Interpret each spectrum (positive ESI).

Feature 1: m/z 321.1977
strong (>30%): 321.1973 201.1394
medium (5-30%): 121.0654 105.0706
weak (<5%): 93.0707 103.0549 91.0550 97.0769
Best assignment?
The ion is C21H25N2O+. Eluted at 4.8 min.

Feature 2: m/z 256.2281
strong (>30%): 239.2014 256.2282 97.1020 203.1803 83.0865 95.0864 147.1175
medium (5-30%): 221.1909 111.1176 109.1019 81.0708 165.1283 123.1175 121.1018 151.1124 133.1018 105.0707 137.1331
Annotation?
The ion is C15H30NO2+. Eluted at 4.8 min.

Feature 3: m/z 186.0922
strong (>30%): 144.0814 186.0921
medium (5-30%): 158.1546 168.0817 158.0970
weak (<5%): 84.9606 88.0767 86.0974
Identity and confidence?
Ion C12H12NO+, likely [M+H]+ of C12H11NO; structure open. Eluted at 4.7 min.

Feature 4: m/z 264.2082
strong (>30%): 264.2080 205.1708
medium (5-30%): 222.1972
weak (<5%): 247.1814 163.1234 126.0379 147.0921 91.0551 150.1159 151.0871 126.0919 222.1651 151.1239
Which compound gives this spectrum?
Ion C15H26N3O+, likely [M+H]+ of C15H25N3O; structure open. Eluted at 4.6 min.

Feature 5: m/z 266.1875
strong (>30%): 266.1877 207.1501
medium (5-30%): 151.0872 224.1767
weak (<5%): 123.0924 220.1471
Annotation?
Ion formula probably C14H24N3O2+. Eluted at 4.7 min.
Structure candidates for C14H23N3O2 [M+H]+, most likely first: Streptopyrazinone C, CCC(C)c1ncc(CCCCNC(C)=O)[nH]c1=O: 17% | Streptopyrazinone B, CC(=O)NCCCCc1cnc(CC(C)C)c(=O)[nH]1: 16% | other: 67%

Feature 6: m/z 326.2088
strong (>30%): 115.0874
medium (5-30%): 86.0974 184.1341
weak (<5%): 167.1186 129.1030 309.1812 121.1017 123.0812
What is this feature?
Ion C16H28N3O4+, likely [M+H]+ of C16H27N3O4; structure open. Eluted at 4.6 min.

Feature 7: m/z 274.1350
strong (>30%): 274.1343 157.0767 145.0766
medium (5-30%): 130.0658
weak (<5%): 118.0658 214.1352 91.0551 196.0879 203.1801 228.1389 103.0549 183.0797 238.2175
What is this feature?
Ion C18H16N3+, likely [M+H]+ of C18H15N3; structure open. Eluted at 4.7 min.

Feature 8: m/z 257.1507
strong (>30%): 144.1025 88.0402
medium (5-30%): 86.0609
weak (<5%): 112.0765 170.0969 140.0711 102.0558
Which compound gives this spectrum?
Ion formula probably C12H21N2O4+. Eluted at 4.7 min.

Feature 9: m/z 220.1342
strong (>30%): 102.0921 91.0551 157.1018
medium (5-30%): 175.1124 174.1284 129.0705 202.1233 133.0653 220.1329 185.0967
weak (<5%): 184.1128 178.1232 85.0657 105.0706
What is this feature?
The ion is C13H18NO2+. Eluted at 4.6 min.

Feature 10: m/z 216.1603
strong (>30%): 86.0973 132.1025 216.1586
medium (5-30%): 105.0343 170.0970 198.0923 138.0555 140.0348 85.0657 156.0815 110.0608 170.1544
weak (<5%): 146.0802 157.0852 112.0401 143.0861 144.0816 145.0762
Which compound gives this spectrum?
Ion C11H22NO3+, likely [M+H]+ of C11H21NO3; structure open. Likely class: Carboxylic acids and derivatives. Eluted at 4.5 min.
Structure candidates for C11H21NO3 [M+H]+, most likely first: 4-methyl-2-(3-methylbutanoylamino)pentanoic acid, CC(C)CC(=O)NC(CC(C)C)C(=O)O (in silico): 5% | 4-methyl-2-(2-methylbutanoylamino)pentanoic acid, CCC(C)C(=O)NC(CC(C)C)C(=O)O: 5% | other: 90%

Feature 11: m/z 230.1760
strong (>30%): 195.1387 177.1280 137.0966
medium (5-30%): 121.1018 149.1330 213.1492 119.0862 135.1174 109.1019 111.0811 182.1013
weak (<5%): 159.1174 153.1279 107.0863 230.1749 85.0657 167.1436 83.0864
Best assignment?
Ion C12H24NO3+, likely [M+NH4]+ of C12H20O3; structure open. Eluted at 4.8 min.

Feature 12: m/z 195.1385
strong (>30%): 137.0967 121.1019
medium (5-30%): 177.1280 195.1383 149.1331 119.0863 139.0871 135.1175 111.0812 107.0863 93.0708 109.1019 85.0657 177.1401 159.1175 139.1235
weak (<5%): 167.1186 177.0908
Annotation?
The ion is C12H19O2+. Co-elutes with scan 11, which gives this ion as a fragment: possibly formed in the source. Eluted at 4.8 min.

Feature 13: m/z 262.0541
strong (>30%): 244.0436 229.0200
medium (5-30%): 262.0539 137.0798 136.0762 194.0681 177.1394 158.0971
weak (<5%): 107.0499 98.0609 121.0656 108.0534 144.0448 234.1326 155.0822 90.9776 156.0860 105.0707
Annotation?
Ion C13H12NO3S+, likely [M+H]+ of C13H11NO3S; structure open. Eluted at 4.8 min.

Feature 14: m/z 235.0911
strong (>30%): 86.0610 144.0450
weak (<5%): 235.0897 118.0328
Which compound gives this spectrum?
Best formula C12H14N2OS as [M+H]+; not identified further. Eluted at 4.6 min.

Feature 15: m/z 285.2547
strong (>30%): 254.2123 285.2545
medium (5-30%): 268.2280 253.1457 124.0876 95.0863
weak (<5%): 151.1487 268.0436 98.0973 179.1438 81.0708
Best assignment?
Ion C16H33N2O2+, likely [M+H]+ of C16H32N2O2; structure open. Eluted at 4.6 min.

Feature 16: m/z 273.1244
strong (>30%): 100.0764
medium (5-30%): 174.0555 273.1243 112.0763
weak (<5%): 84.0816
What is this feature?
Ion C15H17N2O3+, likely [M+H]+ of C15H16N2O3; structure open. Eluted at 4.8 min.

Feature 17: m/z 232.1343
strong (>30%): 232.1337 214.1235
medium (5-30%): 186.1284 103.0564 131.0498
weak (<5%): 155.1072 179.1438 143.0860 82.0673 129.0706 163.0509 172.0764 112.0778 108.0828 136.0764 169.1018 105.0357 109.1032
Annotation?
The ion is C14H18NO2+. Eluted at 4.6 min.

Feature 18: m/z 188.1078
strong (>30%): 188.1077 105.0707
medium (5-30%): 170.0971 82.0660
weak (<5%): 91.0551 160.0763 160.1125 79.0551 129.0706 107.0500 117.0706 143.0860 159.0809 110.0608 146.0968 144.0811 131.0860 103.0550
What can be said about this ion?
The ion is C12H14NO+. Eluted at 4.8 min.
Structure candidates for C12H13NO [M+H]+, most likely first: 4-oxo-5-phenylhexanenitrile, CC(C(=O)CCC#N)c1ccccc1: 16% | other: 84%

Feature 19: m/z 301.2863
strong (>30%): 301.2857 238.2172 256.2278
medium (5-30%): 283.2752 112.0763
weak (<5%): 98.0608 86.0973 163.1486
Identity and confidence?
Ion C17H37N2O2+, likely [M+H]+ of C17H36N2O2; structure open. Eluted at 4.7 min.

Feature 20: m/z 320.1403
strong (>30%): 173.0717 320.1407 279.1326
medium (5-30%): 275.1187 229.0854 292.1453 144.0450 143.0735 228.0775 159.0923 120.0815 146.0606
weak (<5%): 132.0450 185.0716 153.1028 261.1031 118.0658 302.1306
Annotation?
The ion is C19H18N3O2+. Eluted at 4.7 min.

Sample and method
Organisms in the study include: Epicoccum, Bacillus
Instrument: Q Exactive
Preparation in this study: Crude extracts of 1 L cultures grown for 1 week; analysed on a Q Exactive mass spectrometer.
Material: crude extract of culture
Time: 1 week
Data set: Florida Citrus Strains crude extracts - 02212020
